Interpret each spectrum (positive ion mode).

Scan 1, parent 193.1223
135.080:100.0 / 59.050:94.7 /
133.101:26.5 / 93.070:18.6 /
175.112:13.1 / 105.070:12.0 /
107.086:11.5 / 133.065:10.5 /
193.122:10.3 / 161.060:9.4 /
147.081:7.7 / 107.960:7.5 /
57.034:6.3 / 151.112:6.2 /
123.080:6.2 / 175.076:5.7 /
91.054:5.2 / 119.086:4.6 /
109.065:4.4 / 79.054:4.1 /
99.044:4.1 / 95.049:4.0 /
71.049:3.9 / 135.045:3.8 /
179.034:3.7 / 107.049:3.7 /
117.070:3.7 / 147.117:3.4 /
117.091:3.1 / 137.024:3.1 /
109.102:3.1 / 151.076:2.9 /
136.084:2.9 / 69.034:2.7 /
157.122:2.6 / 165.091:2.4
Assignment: Ion formula C12H17O2+; adduct and structure open. Retention 107 s.
Annotated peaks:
- m/z 193.122 C12H17O2+ precursor
- m/z 175.112 C12H15O+
- m/z 151.112 C10H15O+
- m/z 147.081 C10H11O+
- m/z 133.065 C9H9O+
- m/z 119.086 C9H11+
- m/z 109.065 C7H9O+
- m/z 107.086 C8H11+
- m/z 105.070 C8H9+
- m/z 99.044 C5H7O2+
- m/z 95.049 C6H7O+
- m/z 93.070 C7H9+
- m/z 91.054 C7H7+
- m/z 79.054 C6H7+
- m/z 59.050 C3H7O+
- m/z 57.034 C3H5O+

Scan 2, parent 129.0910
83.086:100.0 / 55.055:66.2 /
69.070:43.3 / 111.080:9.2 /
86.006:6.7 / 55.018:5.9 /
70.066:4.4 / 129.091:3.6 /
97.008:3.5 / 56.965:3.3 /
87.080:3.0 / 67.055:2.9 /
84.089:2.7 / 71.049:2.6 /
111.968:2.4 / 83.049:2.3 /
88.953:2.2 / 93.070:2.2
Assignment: Ion C7H13O2+, likely [M+H]+ of C7H12O2; structure open. Class: Lactones. Retention 108 s.
Annotated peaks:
- m/z 129.091 C7H13O2+ precursor
- m/z 111.080 C7H11O+
- m/z 83.086 C6H11+
- m/z 69.070 C5H9+
- m/z 55.055 C4H7+
- m/z 55.018 C3H3O+
Candidates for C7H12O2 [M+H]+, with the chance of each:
- CCC1CCCC(=O)O1: 4%
- 4-butan-2-yloxetan-2-one, CCC(C)C1CC(=O)O1: 4%
- CC1CCC(=O)OC1C: 4%
- something else: 88%

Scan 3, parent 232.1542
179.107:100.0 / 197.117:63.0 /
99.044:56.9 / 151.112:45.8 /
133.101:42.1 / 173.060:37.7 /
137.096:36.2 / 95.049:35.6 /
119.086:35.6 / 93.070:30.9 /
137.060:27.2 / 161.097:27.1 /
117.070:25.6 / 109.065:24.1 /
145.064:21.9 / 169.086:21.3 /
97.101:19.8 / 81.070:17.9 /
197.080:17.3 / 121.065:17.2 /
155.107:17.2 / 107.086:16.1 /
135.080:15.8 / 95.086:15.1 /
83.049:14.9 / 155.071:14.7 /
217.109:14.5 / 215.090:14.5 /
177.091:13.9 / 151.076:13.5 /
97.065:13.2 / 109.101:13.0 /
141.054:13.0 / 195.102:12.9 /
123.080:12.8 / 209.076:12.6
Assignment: Ion C11H22NO4+, likely [M+NH4]+ of C11H18O4; structure open. Retention 109 s.
Annotated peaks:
- m/z 197.117 C11H17O3+
- m/z 179.107 C11H15O2+
- m/z 169.086 C9H13O3+
- m/z 161.097 C11H13O+
- m/z 155.107 C9H15O2+
- m/z 155.071 C8H11O3+
- m/z 151.112 C10H15O+
- m/z 151.076 C9H11O2+
- m/z 137.096 C9H13O+
- m/z 137.060 C8H9O2+
- m/z 121.065 C8H9O+
- m/z 119.086 C9H11+
- m/z 117.070 C9H9+
- m/z 109.101 C8H13+
- m/z 109.065 C7H9O+
- m/z 107.086 C8H11+
- m/z 99.044 C5H7O2+
- m/z 97.101 C7H13+
- m/z 97.065 C6H9O+
- m/z 95.086 C7H11+
- m/z 95.049 C6H7O+
- m/z 93.070 C7H9+
- m/z 83.049 C5H7O+
- m/z 81.070 C6H9+

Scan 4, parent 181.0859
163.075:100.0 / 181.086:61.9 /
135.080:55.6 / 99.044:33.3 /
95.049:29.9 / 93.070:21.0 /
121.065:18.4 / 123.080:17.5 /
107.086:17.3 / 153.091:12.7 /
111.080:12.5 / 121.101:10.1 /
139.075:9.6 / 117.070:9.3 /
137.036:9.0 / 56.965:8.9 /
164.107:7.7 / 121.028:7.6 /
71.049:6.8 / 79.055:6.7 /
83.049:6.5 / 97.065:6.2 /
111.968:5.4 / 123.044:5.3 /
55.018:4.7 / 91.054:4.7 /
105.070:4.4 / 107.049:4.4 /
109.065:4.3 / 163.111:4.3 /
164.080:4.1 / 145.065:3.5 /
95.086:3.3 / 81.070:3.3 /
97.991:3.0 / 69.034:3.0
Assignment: Ion formula C10H13O3+; adduct and structure open. Retention 110 s.
Annotated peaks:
- m/z 181.086 C10H13O3+ precursor
- m/z 163.075 C10H11O2+
- m/z 153.091 C9H13O2+
- m/z 139.075 C8H11O2+
- m/z 123.044 C7H7O2+
- m/z 121.065 C8H9O+
- m/z 121.028 C7H5O2+
- m/z 117.070 C9H9+
- m/z 111.080 C7H11O+
- m/z 109.065 C7H9O+
- m/z 107.086 C8H11+
- m/z 107.049 C7H7O+
- m/z 105.070 C8H9+
- m/z 99.044 C5H7O2+
- m/z 97.065 C6H9O+
- m/z 95.049 C6H7O+
- m/z 93.070 C7H9+
- m/z 91.054 C7H7+
- m/z 83.049 C5H7O+
- m/z 79.055 C6H7+
- m/z 71.049 C4H7O+
- m/z 55.018 C3H3O+

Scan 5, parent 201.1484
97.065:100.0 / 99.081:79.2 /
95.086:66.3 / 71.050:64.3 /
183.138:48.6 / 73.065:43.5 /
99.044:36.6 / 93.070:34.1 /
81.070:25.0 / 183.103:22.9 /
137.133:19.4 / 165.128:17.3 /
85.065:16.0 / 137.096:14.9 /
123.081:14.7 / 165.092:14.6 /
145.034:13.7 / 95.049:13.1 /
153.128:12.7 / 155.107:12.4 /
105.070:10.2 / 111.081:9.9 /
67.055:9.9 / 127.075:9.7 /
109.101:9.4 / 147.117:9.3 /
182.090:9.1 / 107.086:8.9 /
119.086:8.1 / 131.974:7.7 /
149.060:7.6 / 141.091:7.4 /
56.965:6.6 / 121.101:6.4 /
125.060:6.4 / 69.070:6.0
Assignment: Ion C11H21O3+, likely [M+H]+ of C11H20O3; structure open. Retention 110 s.
Annotated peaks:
- m/z 183.138 C11H19O2+
- m/z 165.128 C11H17O+
- m/z 155.107 C9H15O2+
- m/z 153.128 C10H17O+
- m/z 147.117 C11H15+
- m/z 141.091 C8H13O2+
- m/z 137.133 C10H17+
- m/z 137.096 C9H13O+
- m/z 127.075 C7H11O2+
- m/z 119.086 C9H11+
- m/z 111.081 C7H11O+
- m/z 109.101 C8H13+
- m/z 107.086 C8H11+
- m/z 105.070 C8H9+
- m/z 99.081 C6H11O+
- m/z 99.044 C5H7O2+
- m/z 97.065 C6H9O+
- m/z 95.086 C7H11+
- m/z 95.049 C6H7O+
- m/z 93.070 C7H9+
- m/z 85.065 C5H9O+
- m/z 81.070 C6H9+
- m/z 73.065 C4H9O+
- m/z 71.050 C4H7O+
- m/z 69.070 C5H9+
- m/z 67.055 C5H7+

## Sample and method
Source: Homo sapiens
MS platform: Q Exactive
Sample metadata: extract: ethanol-water (9:1); method: C18 positive ESI, Q Exactive; clinical group: healthy; material: oral cavity
Study: Amerindians UrbanizationGradient
